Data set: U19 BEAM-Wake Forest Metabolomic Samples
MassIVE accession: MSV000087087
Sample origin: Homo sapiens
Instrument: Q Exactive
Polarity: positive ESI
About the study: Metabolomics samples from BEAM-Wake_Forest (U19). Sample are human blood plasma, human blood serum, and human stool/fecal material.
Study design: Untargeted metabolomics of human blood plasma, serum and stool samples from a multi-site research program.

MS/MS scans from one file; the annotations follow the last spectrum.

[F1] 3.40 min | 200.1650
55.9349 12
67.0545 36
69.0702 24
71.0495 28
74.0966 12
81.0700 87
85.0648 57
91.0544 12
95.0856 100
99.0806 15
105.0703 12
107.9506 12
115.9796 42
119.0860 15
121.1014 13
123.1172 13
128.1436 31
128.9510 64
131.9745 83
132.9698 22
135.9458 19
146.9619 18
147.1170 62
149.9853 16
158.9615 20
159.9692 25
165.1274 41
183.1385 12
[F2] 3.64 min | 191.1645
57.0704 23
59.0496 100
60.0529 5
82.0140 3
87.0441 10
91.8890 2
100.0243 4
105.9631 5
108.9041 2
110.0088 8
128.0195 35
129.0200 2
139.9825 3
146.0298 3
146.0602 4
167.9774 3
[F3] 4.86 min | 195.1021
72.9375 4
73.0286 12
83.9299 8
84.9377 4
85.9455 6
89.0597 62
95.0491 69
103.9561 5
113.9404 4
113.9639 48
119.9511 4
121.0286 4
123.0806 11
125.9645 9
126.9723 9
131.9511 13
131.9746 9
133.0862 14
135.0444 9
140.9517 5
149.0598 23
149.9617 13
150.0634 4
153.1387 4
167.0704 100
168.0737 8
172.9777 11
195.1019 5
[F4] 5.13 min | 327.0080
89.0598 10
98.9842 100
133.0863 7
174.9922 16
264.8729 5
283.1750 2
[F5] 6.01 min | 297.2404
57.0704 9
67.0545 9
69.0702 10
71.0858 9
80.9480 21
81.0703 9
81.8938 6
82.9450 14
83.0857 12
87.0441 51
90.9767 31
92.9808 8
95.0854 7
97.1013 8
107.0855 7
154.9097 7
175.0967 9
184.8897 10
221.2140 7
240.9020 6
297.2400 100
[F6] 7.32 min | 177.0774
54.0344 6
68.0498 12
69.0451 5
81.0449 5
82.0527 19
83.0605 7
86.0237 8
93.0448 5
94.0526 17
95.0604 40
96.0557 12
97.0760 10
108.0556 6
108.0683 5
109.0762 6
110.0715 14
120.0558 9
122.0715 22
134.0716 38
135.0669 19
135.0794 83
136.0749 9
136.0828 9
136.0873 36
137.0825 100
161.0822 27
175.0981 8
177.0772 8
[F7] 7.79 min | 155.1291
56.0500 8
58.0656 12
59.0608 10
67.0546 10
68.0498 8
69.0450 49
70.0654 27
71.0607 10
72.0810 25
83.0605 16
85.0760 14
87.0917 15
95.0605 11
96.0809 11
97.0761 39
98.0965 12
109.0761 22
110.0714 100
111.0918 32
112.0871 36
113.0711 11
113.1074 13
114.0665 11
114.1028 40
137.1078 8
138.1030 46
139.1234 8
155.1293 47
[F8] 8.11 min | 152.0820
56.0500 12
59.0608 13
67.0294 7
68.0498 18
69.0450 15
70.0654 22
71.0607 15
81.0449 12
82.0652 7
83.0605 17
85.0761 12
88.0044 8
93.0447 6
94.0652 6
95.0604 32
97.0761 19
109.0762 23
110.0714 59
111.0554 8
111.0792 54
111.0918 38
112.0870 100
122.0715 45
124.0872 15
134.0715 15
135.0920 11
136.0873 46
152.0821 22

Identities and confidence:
F1 (200.1650): The ion is C11H22NO2+.
Peaks:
67.0545: C5H7+
69.0702: C5H9+
71.0495: C4H7O+
81.0700: C6H9+
85.0648: C5H9O+
91.0544: C7H7+
95.0856: C7H11+
99.0806: C6H11O+
105.0703: C8H9+ loss of C3H13NO2
119.0860: C9H11+ loss of C2H11NO2
121.1014: C9H13+ loss of C2H9NO2
123.1172: C9H15+ loss of C2H7NO2
147.1170: C11H15+ loss of 2 H2O + NH3
165.1274: C11H17O+ loss of H2O + NH3
183.1385: C11H19O2+ loss of NH3
F2 (191.1645): Ion C10H23O3+, likely [M+H]+ of C10H22O3; structure open. Class: Organooxygen compounds.
Possible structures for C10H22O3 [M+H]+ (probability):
27% 1-(1-butoxypropan-2-yloxy)propan-2-ol, CCCCOCC(C)OCC(C)O
5% 2-(2-butoxypropoxy)propan-1-ol, CCCCOC(C)COC(C)CO
3% 3-(3-butoxypropoxy)propan-1-ol, CCCCOCCCOCCCO (in silico)
3% 1-(2-butoxypropoxy)propan-2-ol, CCCCOC(C)COCC(C)O
62% something else
Peaks:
57.0704: C4H9+
59.0496: C3H7O+
87.0441: C4H7O2+
F3 (195.1021): Ion C11H15O3+, likely [M+H]+ of C11H14O3; structure open.
Possible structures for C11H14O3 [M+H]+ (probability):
46% Ethyl 4-ethoxybenzoate, CCOC(=O)c1ccc(OCC)cc1
54% something else
Peaks:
73.0286: C3H5O2+
95.0491: C6H7O+
121.0286: C7H5O2+ loss of C4H10O
123.0806: C8H11O+ loss of C3H4O2
135.0444: C8H7O2+ loss of C3H8O
149.0598: C9H9O2+ loss of C2H6O
167.0704: C9H11O3+ loss of C2H4
195.1019: precursor
F4 (327.0080): The ion is C9H19Cl3O4P+. Class: Organic phosphoric acids and derivatives.
Possible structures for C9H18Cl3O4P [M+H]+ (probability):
28% Tris(1-chloro-2-propyl)phosphate, CC(CCl)OP(=O)(OC(C)CCl)OC(C)CCl
5% bis(1-chloropropan-2-yl) 2-chloropropyl phosphate, CC(Cl)COP(=O)(OC(C)CCl)OC(C)CCl
4% Tris(2-chloropropyl) phosphate, CC(Cl)COP(=O)(OCC(C)Cl)OCC(C)Cl
63% something else
F5 (297.2404): Ion C16H34NaO3+, likely [M+Na]+ of C16H34O3; structure open. Class: Organooxygen compounds. This ion alone may not settle the call.
Peaks:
57.0704: C4H9+
67.0545: C5H7+
69.0702: C5H9+
71.0858: C5H11+
81.0703: C6H9+
83.0857: C6H11+
87.0441: C4H7O2+
95.0854: C7H11+
97.1013: C7H13+
107.0855: C8H11+
297.2400: precursor
F6 (177.0774): Best ion formula, uncertain: C8H9N4O+.
Peaks:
54.0344: C3H4N+
68.0498: C4H6N+
69.0451: C3H5N2+
81.0449: C4H5N2+ loss of C4H4N2O
83.0605: C4H7N2+ loss of C4H2N2O
93.0448: C5H5N2+ loss of C3H4N2O
94.0526: C5H6N2+•
95.0604: C5H7N2+ loss of C3H2N2O
96.0557: C4H6N3+ loss of C4H3NO
108.0556: C5H6N3+ loss of C3H3NO
109.0762: C6H9N2+ loss of C2N2O
110.0715: C5H8N3+ loss of C3HNO
120.0558: C6H6N3+ loss of C2H3NO
122.0715: C6H8N3+ loss of C2HNO
134.0716: C7H8N3+ loss of HNCO
135.0669: C6H7N4+ loss of C2H2O
135.0794: C7H9N3+•
177.0772: precursor
F7 (155.1291): The ion is C7H15N4+.
Peaks:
56.0500: C3H6N+ loss of C4H9N3
58.0656: C3H8N+ loss of C4H7N3
59.0608: C2H7N2+ loss of C5H8N2
67.0546: C5H7+ loss of C2H8N4
68.0498: C4H6N+ loss of C3H9N3
69.0450: C3H5N2+ loss of C4H10N2
70.0654: C4H8N+ loss of C3H7N3
71.0607: C3H7N2+ loss of C4H8N2
72.0810: C4H10N+ loss of C3H5N3
83.0605: C4H7N2+ loss of C3H8N2
85.0760: C4H9N2+ loss of C3H6N2
87.0917: C4H11N2+ loss of C3H4N2
95.0605: C5H7N2+ loss of C2H8N2
96.0809: C6H10N+ loss of CH5N3
97.0761: C5H9N2+ loss of C2H6N2
98.0965: C6H12N+ loss of CH3N3
109.0761: C6H9N2+ loss of CH6N2
110.0714: C5H8N3+ loss of C2H7N
111.0918: C6H11N2+ loss of CH4N2
112.0871: C5H10N3+ loss of C2H5N
113.1074: C6H13N2+ loss of CH2N2
114.1028: C5H12N3+ loss of C2H3N
138.1030: C7H12N3+ loss of NH3
155.1293: precursor
F8 (152.0820): The ion is C7H10N3O+.
Peaks:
56.0500: C3H6N+ loss of C4H4N2O
59.0608: C2H7N2+ loss of C5H3NO
67.0294: C3H3N2+ loss of C4H7NO
68.0498: C4H6N+ loss of C3H4N2O
69.0450: C3H5N2+ loss of C4H5NO
70.0654: C4H8N+ loss of C3H2N2O
71.0607: C3H7N2+ loss of C4H3NO
81.0449: C4H5N2+ loss of C3H5NO
82.0652: C5H8N+ loss of C2H2N2O
83.0605: C4H7N2+ loss of C3H3NO
85.0761: C4H9N2+ loss of C3HNO
93.0447: C5H5N2+ loss of C2H5NO
94.0652: C6H8N+ loss of CH2N2O
95.0604: C5H7N2+ loss of C2H3NO
97.0761: C5H9N2+ loss of C2HNO
109.0762: C6H9N2+ loss of HNCO
110.0714: C5H8N3+ loss of C2H2O
111.0554: C5H7N2O+ loss of C2H3N
122.0715: C6H8N3+ loss of CH2O
124.0872: C6H10N3+ loss of CO
134.0715: C7H8N3+ loss of H2O
152.0821: precursor
